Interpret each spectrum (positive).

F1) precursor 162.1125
58.065 (1)
60.081 (23) <C3H10N+>
85.029 (7) <C4H5O2+ (C3H11NO lost)>
98.060 (2) <C5H8NO+ (C2H8O2 lost)>
102.091 (8) <C5H12NO+ (C2H4O2 lost)>
103.039 (31) <C4H7O3+ (C3H9N lost)>
116.071 (4) <C5H10NO2+ (C2H6O lost)>
134.035 (3)
144.066 (1)
162.112 (100) <C7H16NO3+ (precursor)>
Assignment: Composition C7H16NO3+; not identified further. Retention time: 0.3 min.

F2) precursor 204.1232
60.081 (17) <C3H10N+>
84.045 (3)
85.029 (100) <C4H5O2+>
126.055 (3)
138.055 (2)
144.102 (4)
145.049 (13) <C6H9O4+ (C3H9N lost)>
158.082 (2)
158.118 (17) <C8H16NO2+ (CH2O2 lost)>
204.122 (32) <C9H18NO4+ (precursor)>
Assignment: Composition C9H18NO4+; not identified further. Retention time: 0.3 min.

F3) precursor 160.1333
55.055 (11) <C4H7+>
59.050 (2)
60.081 (29) <C3H10N+>
83.049 (6) <C5H7O+ (C3H11NO lost)>
100.076 (3) <C5H10NO+ (C3H8O lost)>
101.060 (48) <C5H9O2+ (C3H9N lost)>
114.055 (3)
114.091 (3) <C6H12NO+ (C2H6O lost)>
142.086 (3)
160.133 (100) <C8H18NO2+ (precursor)>
Assignment: Composition C8H18NO2+; not identified further. Retention time: 0.4 min.

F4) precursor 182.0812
87.044 (5) <C4H7O2+ (C5H5NO lost)>
96.044 (11) <C5H6NO+ (C4H6O2 lost)>
119.049 (8) <C8H7O+ (CH5NO2 lost)>
123.044 (13) <C7H7O2+ (C2H5NO lost)>
136.076 (39) <C8H10NO+ (CH2O2 lost)>
138.055 (13) <C7H8NO2+ (C2H4O lost)>
147.044 (6) <C9H7O2+ (H2O + NH3 lost)>
164.070 (24) <C9H10NO2+ (H2O lost)>
165.055 (11) <C9H9O3+ (NH3 lost)>
182.081 (100) <C9H12NO3+ (precursor)>
Assignment: Composition C9H12NO3+; not identified further. Retention time: 0.4 min.

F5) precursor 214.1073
69.070 (6) <C5H9+>
142.050 (7) <C6H8NO3+ (C4H8O lost)>
146.081 (12) <C6H12NO3+ (C4H4O lost)>
153.042 (6) <C7H7NO3+•>
156.065 (21) <C7H10NO3+ (C3H6O lost)>
170.045 (6) <C7H8NO4+ (C3H8 lost)>
170.081 (6) <C8H12NO3+ (C2H4O lost)>
196.060 (6)
199.047 (6)
214.107 (100) <C10H16NO4+ (precursor)>
Assignment: Ion C10H16NO4+, likely [M+H]+ of C10H15NO4; structure open. Retention time: 0.4 min.

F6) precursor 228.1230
55.055 (9) <C4H7+>
138.055 (15) <C7H8NO2+ (C4H10O2 lost)>
140.034 (9) <C6H6NO3+ (C5H12O lost)>
142.050 (9) <C6H8NO3+ (C5H10O lost)>
156.065 (100) <C7H10NO3+ (C4H8O lost)>
167.058 (9)
182.081 (13) <C9H12NO3+ (C2H6O lost)>
210.076 (21)
213.063 (10)
228.120 (77) <C11H18NO4+ (precursor)>
Assignment: Composition C11H18NO4+; not identified further. Retention time: 0.4 min.

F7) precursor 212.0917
87.043 (10) <C4H7O2+>
101.060 (6) <C5H9O2+>
112.039 (11) <C5H6NO2+>
126.055 (21) <C6H8NO2+ (C4H6O2 lost)>
166.086 (5) <C9H12NO2+ (CH2O2 lost)>
182.081 (6) <C9H12NO3+ (CH2O lost)>
194.044 (7)
194.081 (25) <C10H12NO3+ (H2O lost)>
194.117 (6)
212.092 (100) <C10H14NO4+ (precursor)>
Assignment: Ion C10H14NO4+, likely [M+H]+ of C10H13NO4; structure open. Retention time: 0.4 min.

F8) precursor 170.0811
109.052 (3) <C6H7NO+•>
124.076 (1) <C7H10NO+ (CH2O2 lost)>
126.055 (1) <C6H8NO2+ (C2H4O lost)>
137.047 (4) <C7H7NO2+•>
142.050 (6) <C6H8NO3+ (C2H4 lost)>
152.034 (1)
152.071 (12) <C8H10NO2+ (H2O lost)>
154.050 (5) <C7H8NO3+ (CH4 lost)>
155.058 (8) <C7H9NO3+•>
170.081 (100) <C8H12NO3+ (precursor)>
Assignment: Composition C8H12NO3+; not identified further. Class: Pyridines and derivatives. Retention time: 0.4 min.

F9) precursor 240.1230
55.055 (12) <C4H7+>
101.060 (32) <C5H9O2+>
122.060 (18) <C7H8NO+>
126.091 (13) <C7H12NO+>
140.034 (31) <C6H6NO3+>
140.070 (16) <C7H10NO2+>
167.070 (18) <C9H11O3+ (C3H7NO lost)>
222.078 (15)
222.112 (50) <C12H16NO3+ (H2O lost)>
240.123 (100) <C12H18NO4+ (precursor)>
Assignment: Ion C12H18NO4+, likely [M+H]+ of C12H17NO4; structure open. Retention time: 0.4 min.

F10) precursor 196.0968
55.055 (3) <C4H7+>
96.044 (14) <C5H6NO+>
101.060 (6) <C5H9O2+ (C5H5NO lost)>
110.060 (3) <C6H8NO+ (C4H6O2 lost)>
150.055 (6) <C8H8NO2+ (C2H6O lost)>
150.091 (4) <C9H12NO+ (CH2O2 lost)>
178.050 (5)
178.086 (24) <C10H12NO2+ (H2O lost)>
181.073 (5) <C9H11NO3+•>
196.097 (100) <C10H14NO3+ (precursor)>
Assignment: Composition C10H14NO3+; not identified further. Retention time: 0.5 min.

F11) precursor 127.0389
55.018 (10) <C3H3O+ (C3H4O2 lost)>
55.055 (20) <C4H7+ (C2O3 lost)>
69.034 (21) <C4H5O+ (C2H2O2 lost)>
71.049 (14) <C4H7O+ (C2O2 lost)>
81.034 (45) <C5H5O+ (CH2O2 lost)>
85.029 (13) <C4H5O2+ (C2H2O lost)>
97.028 (15) <C5H5O2+ (CH2O lost)>
99.044 (23) <C5H7O2+ (CO lost)>
109.028 (45) <C6H5O2+ (H2O lost)>
127.039 (100) <C6H7O3+ (precursor)>
Assignment: Composition C6H7O3+; not identified further. Retention time: 0.5 min.

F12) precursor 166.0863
103.054 (4)
107.049 (2)
120.081 (100) <C8H10N+ (CH2O2 lost)>
128.034 (2)
131.049 (3)
138.055 (3)
148.039 (1)
148.076 (2)
156.029 (1)
166.086 (25) <C9H12NO2+ (precursor)>
Assignment: Composition C9H12NO2+; not identified further. Retention time: 0.5 min.

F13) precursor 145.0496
57.034 (10) <C3H5O+ (C3H4O3 lost)>
69.034 (18) <C4H5O+ (C2H4O3 lost)>
71.049 (30) <C4H7O+ (C2H2O3 lost)>
81.034 (13) <C5H5O+ (CH2O2 + H2O lost)>
83.013 (11)
85.028 (39) <C4H5O2+ (C2H4O2 lost)>
97.028 (10) <C5H5O2+ (CH4O2 lost)>
99.044 (100) <C5H7O2+ (CH2O2 lost)>
127.039 (24) <C6H7O3+ (H2O lost)>
145.050 (22) <C6H9O4+ (precursor)>
Assignment: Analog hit: Monomethyl glutaric acid | COC(=O)CCCC(=O)O | [M+H-H2O]+ | delta +15.9949 | +O. That gives C6H9O4+. Reads as an extra oxygen (hydroxylated or oxidized form). Treat the relationship as a lead only. Retention time: 0.5 min.

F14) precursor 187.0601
69.034 (12) <C4H5O+>
81.034 (15) <C5H5O+>
85.029 (9) <C4H5O2+>
97.028 (5) <C5H5O2+ (C3H6O3 lost)>
99.044 (6) <C5H7O2+ (C3H4O3 lost)>
109.028 (6) <C6H5O2+ (C2H6O3 lost)>
127.039 (10) <C6H7O3+ (C2H4O2 lost)>
141.055 (52) <C7H9O3+ (CH2O2 lost)>
169.050 (100) <C8H9O4+ (H2O lost)>
187.060 (24) <C8H11O5+ (precursor)>
Assignment: Ion C8H11O5+, likely [M+H]+ of C8H10O5; structure open. Retention time: 0.5 min.

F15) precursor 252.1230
55.055 (6) <C4H7+>
101.060 (12) <C5H9O2+>
134.060 (15) <C8H8NO+>
152.071 (9) <C8H10NO2+>
166.050 (7) <C8H8NO3+ (C5H10O lost)>
206.082 (6) <C11H12NO3+ (C2H6O lost)>
206.118 (5) <C12H16NO2+ (CH2O2 lost)>
234.078 (9)
234.113 (54) <C13H16NO3+ (H2O lost)>
252.124 (100) <C13H18NO4+ (precursor)>
Assignment: Composition C13H18NO4+; not identified further. Retention time: 0.5 min.

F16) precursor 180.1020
96.081 (1) <C6H10N+ (C4H4O2 lost)>
124.076 (1) <C7H10NO+ (C3H4O lost)>
134.060 (2) <C8H8NO+ (C2H6O lost)>
140.034 (1)
152.070 (5) <C8H10NO2+ (C2H4 lost)>
162.055 (2)
162.091 (3) <C10H12NO+ (H2O lost)>
164.071 (1) <C9H10NO2+ (CH4 lost)>
165.078 (11) <C9H11NO2+•>
180.102 (100) <C10H14NO2+ (precursor)>
Assignment: Composition C10H14NO2+; not identified further. Retention time: 0.6 min.

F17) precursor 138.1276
79.054 (1)
81.070 (1) <C6H9+ (C3H7N lost)>
82.065 (2) <C5H8N+ (C4H8 lost)>
93.070 (4) <C7H9+ (C2H7N lost)>
96.044 (1)
96.081 (2) <C6H10N+ (C3H6 lost)>
105.070 (1)
110.060 (1)
121.101 (29)
138.128 (100) <C9H16N+ (precursor)>
Assignment: Composition C9H16N+; not identified further. Retention time: 0.6 min.

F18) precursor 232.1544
60.081 (9) <C3H10N+>
71.049 (2) <C4H7O+>
85.029 (100) <C4H5O2+>
110.071 (2)
144.102 (2) <C7H14NO2+ (C4H8O2 lost)>
173.081 (16) <C8H13O4+ (C3H9N lost)>
186.112 (1)
232.154 (30) <C11H22NO4+ (precursor)>
Assignment: Lipid CAR 4:0 (C11H22NO4, [M]+), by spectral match. Retention time: 0.6 min.

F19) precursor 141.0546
67.055 (33) <C5H7+ (C2H2O3 lost)>
71.049 (54) <C4H7O+ (C3H2O2 lost)>
85.029 (20) <C4H5O2+ (C3H4O lost)>
95.049 (100) <C6H7O+ (CH2O2 lost)>
95.086 (29)
97.065 (16) <C6H9O+ (CO2 lost)>
99.044 (82) <C5H7O2+ (C2H2O lost)>
113.060 (43) <C6H9O2+ (CO lost)>
123.044 (21) <C7H7O2+ (H2O lost)>
141.055 (67) <C7H9O3+ (precursor)>
Assignment: Composition C7H9O3+; not identified further. Retention time: 0.6 min.

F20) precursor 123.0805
55.018 (11) <C3H3O+ (C5H8 lost)>
55.055 (10) <C4H7+ (C4H4O lost)>
67.055 (85) <C5H7+ (C3H4O lost)>
79.054 (22) <C6H7+ (C2H4O lost)>
81.034 (9) <C5H5O+ (C3H6 lost)>
81.070 (100) <C6H9+ (C2H2O lost)>
93.070 (15) <C7H9+ (CH2O lost)>
95.049 (45) <C6H7O+ (C2H4 lost)>
95.086 (76) <C7H11+ (CO lost)>
123.080 (80) <C8H11O+ (precursor)>
Assignment: Composition C8H11O+; not identified further. Class: Phenols. Retention time: 0.6 min.

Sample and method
Source given for the study: environmental samples
MS platform: Q Exactive
Method: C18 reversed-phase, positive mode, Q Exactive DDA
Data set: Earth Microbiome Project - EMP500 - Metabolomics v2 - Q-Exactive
